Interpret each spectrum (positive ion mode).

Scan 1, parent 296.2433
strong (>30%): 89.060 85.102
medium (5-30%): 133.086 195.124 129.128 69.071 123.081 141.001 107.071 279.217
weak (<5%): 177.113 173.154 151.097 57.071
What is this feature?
C14H34NO5+; most likely C14H30O5 as [M+NH4]+. No structure assigned. Class: Organooxygen compounds. (p = 1.00). It comes off at 902 s.
Structure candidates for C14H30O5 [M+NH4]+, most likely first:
  2-[2-[2-[2-(4-methylpentoxy)ethoxy]ethoxy]ethoxy]ethanol, CC(C)CCCOCCOCCOCCOCCO 0.12
  2-[2-[2-[2-(3-methylpentoxy)ethoxy]ethoxy]ethoxy]ethanol, CCC(C)CCOCCOCCOCCOCCO 0.05
  2-[2-[2-(2-hexoxyethoxy)ethoxy]ethoxy]ethanol, CCCCCCOCCOCCOCCOCCO (in silico) 0.04
  not listed 0.79
Peak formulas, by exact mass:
  279.217 C14H31O5+
  195.124 C8H19O5+
  133.086 C6H13O3+
  129.128 C8H17O+
  123.081 C8H11O+
  107.071 C4H11O3+
  89.060 C4H9O2+
  85.102 C6H13+
  69.071 C5H9+

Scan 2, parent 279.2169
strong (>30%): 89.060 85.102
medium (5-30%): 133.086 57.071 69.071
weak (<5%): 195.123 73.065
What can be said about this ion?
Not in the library, but it fragments like Tetraethyleneglycol monobutyl ether (CCCCOCCOCCOCCOCCO) offset by +28.0313 = +C2H4. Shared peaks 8, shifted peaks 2. Likely C14H30O5, observed as [M+H]+. The scaffold is a hypothesis. It comes off at 902 s.
Peak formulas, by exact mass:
  195.123 C8H19O5+
  133.086 C6H13O3+
  89.060 C4H9O2+
  85.102 C6H13+
  73.065 C4H9O+
  57.071 C4H9+

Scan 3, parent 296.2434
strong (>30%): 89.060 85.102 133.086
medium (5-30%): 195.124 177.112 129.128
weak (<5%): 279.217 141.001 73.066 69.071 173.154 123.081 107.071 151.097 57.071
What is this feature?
C14H34NO5+; most likely C14H30O5 as [M+NH4]+. No structure assigned. Class: Organooxygen compounds. (p = 1.00). It comes off at 903 s.
Structure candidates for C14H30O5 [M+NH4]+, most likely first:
  2-[2-[2-[2-(4-methylpentoxy)ethoxy]ethoxy]ethoxy]ethanol, CC(C)CCCOCCOCCOCCOCCO 0.12
  2-[2-[2-[2-(3-methylpentoxy)ethoxy]ethoxy]ethoxy]ethanol, CCC(C)CCOCCOCCOCCOCCO 0.05
  2-[2-[2-(2-hexoxyethoxy)ethoxy]ethoxy]ethanol, CCCCCCOCCOCCOCCOCCO (in silico) 0.04
  not listed 0.79
Peak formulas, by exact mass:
  279.217 C14H31O5+
  195.124 C8H19O5+
  133.086 C6H13O3+
  129.128 C8H17O+
  89.060 C4H9O2+
  85.102 C6H13+
  73.066 C4H9O+

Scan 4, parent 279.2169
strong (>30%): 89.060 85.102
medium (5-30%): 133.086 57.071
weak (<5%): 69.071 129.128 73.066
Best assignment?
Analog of Tetraethyleneglycol monobutyl ether (CCCCOCCOCCOCCOCCO); mass difference +28.0313, +C2H4. 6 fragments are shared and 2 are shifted. Ion C14H31O5+, neutral C14H30O5. The link is tentative. It comes off at 903 s.
Peak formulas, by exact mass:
  133.086 C6H13O3+
  129.128 C8H17O+
  89.060 C4H9O2+
  85.102 C6H13+
  73.066 C4H9O+
  57.071 C4H9+

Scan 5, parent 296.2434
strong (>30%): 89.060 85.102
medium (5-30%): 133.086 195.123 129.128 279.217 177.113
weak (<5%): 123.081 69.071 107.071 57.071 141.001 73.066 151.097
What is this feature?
C14H34NO5+; most likely C14H30O5 as [M+NH4]+. No structure assigned. Class: Organooxygen compounds. (p = 1.00). It comes off at 904 s.
Structure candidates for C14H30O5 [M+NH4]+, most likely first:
  2-[2-[2-[2-(4-methylpentoxy)ethoxy]ethoxy]ethoxy]ethanol, CC(C)CCCOCCOCCOCCOCCO 0.12
  2-[2-[2-[2-(3-methylpentoxy)ethoxy]ethoxy]ethoxy]ethanol, CCC(C)CCOCCOCCOCCOCCO 0.05
  2-[2-[2-(2-hexoxyethoxy)ethoxy]ethoxy]ethanol, CCCCCCOCCOCCOCCOCCO (in silico) 0.04
  not listed 0.79
Peak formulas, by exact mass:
  279.217 C14H31O5+
  195.123 C8H19O5+
  133.086 C6H13O3+
  129.128 C8H17O+
  123.081 C8H11O+
  107.071 C4H11O3+
  89.060 C4H9O2+
  85.102 C6H13+
  69.071 C5H9+

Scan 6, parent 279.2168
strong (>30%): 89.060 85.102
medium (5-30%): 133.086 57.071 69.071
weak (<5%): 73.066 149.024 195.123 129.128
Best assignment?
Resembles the [M+H]+ spectrum of Tetraethyleneglycol monobutyl ether (CCCCOCCOCCOCCOCCO, m/z 251.1853); the precursor differs by +C2H4. 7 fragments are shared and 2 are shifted. Likely C14H30O5, observed as [M+H]+. The formula is firmer than the structure. It comes off at 904 s.
Peak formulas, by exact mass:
  133.086 C6H13O3+
  129.128 C8H17O+
  89.060 C4H9O2+
  85.102 C6H13+
  73.066 C4H9O+
  57.071 C4H9+

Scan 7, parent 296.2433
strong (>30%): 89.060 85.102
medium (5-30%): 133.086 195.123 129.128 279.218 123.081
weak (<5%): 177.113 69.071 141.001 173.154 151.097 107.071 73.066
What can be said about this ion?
C14H34NO5+; most likely C14H30O5 as [M+NH4]+. No structure assigned. Class: Organooxygen compounds. (p = 1.00). It comes off at 905 s.
Structure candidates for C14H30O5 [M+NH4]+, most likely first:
  2-[2-[2-[2-(4-methylpentoxy)ethoxy]ethoxy]ethoxy]ethanol, CC(C)CCCOCCOCCOCCOCCO 0.12
  2-[2-[2-[2-(3-methylpentoxy)ethoxy]ethoxy]ethoxy]ethanol, CCC(C)CCOCCOCCOCCOCCO 0.05
  2-[2-[2-(2-hexoxyethoxy)ethoxy]ethoxy]ethanol, CCCCCCOCCOCCOCCOCCO (in silico) 0.04
  not listed 0.79
Peak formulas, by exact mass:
  279.218 C14H31O5+
  195.123 C8H19O5+
  133.086 C6H13O3+
  129.128 C8H17O+
  123.081 C8H11O+
  89.060 C4H9O2+
  85.102 C6H13+
  69.071 C5H9+

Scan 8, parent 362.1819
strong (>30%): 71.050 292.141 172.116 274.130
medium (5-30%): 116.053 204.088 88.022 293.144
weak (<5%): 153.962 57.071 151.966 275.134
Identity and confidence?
No confident match or formula. It comes off at 906 s.

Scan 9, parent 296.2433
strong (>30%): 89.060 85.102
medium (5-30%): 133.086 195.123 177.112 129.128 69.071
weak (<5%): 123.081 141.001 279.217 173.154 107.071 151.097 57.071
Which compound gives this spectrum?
C14H34NO5+; most likely C14H30O5 as [M+NH4]+. No structure assigned. Class: Organooxygen compounds. (p = 1.00). It comes off at 906 s.
Structure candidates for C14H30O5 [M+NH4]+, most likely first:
  2-[2-[2-[2-(4-methylpentoxy)ethoxy]ethoxy]ethoxy]ethanol, CC(C)CCCOCCOCCOCCOCCO 0.12
  2-[2-[2-[2-(3-methylpentoxy)ethoxy]ethoxy]ethoxy]ethanol, CCC(C)CCOCCOCCOCCOCCO 0.05
  2-[2-[2-(2-hexoxyethoxy)ethoxy]ethoxy]ethanol, CCCCCCOCCOCCOCCOCCO (in silico) 0.04
  not listed 0.79
Peak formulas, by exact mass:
  279.217 C14H31O5+
  195.123 C8H19O5+
  133.086 C6H13O3+
  129.128 C8H17O+
  123.081 C8H11O+
  89.060 C4H9O2+
  85.102 C6H13+
  69.071 C5H9+

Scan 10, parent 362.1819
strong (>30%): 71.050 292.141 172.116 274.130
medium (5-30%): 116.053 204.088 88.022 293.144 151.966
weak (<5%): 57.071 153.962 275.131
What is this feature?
No confident match or formula. It comes off at 907 s.

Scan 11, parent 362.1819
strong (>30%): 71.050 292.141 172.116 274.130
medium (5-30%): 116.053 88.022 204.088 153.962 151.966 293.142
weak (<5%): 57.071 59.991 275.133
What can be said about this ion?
Not annotated. It comes off at 908 s.

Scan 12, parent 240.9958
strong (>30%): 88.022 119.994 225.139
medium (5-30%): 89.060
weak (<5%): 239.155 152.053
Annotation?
Not annotated. It comes off at 912 s.

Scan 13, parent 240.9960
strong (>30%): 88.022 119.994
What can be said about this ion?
Unassigned. It comes off at 914 s.

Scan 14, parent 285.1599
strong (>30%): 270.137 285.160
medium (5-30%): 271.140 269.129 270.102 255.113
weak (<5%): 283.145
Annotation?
C17H21N2O2+; most likely C17H20N2O2 as [M+H]+. No structure assigned. (p = 0.75). It comes off at 915 s.
Peak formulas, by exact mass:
  285.160 C17H21N2O2+ (precursor)
  270.137 C16H18N2O2+•
  269.129 C16H17N2O2+
  255.113 C15H15N2O2+

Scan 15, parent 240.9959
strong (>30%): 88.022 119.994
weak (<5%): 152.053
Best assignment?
Unknown. It comes off at 917 s.

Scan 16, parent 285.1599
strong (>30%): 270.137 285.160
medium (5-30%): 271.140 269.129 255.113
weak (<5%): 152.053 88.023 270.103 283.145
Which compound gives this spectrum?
C17H21N2O2+; most likely C17H20N2O2 as [M+H]+. No structure assigned. (p = 0.76). It comes off at 922 s.
Peak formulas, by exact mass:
  285.160 C17H21N2O2+ (precursor)
  270.137 C16H18N2O2+•
  269.129 C16H17N2O2+
  255.113 C15H15N2O2+

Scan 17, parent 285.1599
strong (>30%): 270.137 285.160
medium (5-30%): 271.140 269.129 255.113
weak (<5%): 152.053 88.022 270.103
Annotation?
C17H21N2O2+; most likely C17H20N2O2 as [M+H]+. No structure assigned. (p = 0.76). It comes off at 923 s.
Peak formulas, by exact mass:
  285.160 C17H21N2O2+ (precursor)
  270.137 C16H18N2O2+•
  269.129 C16H17N2O2+
  255.113 C15H15N2O2+

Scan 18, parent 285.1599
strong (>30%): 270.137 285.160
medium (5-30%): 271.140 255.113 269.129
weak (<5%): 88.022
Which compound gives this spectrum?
C17H21N2O2+; most likely C17H20N2O2 as [M+H]+. No structure assigned. (p = 0.76). It comes off at 924 s.
Peak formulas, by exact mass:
  285.160 C17H21N2O2+ (precursor)
  270.137 C16H18N2O2+•
  269.129 C16H17N2O2+

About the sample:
Source given for the study: environmental samples
Method: hydroxyl derivatization
Title: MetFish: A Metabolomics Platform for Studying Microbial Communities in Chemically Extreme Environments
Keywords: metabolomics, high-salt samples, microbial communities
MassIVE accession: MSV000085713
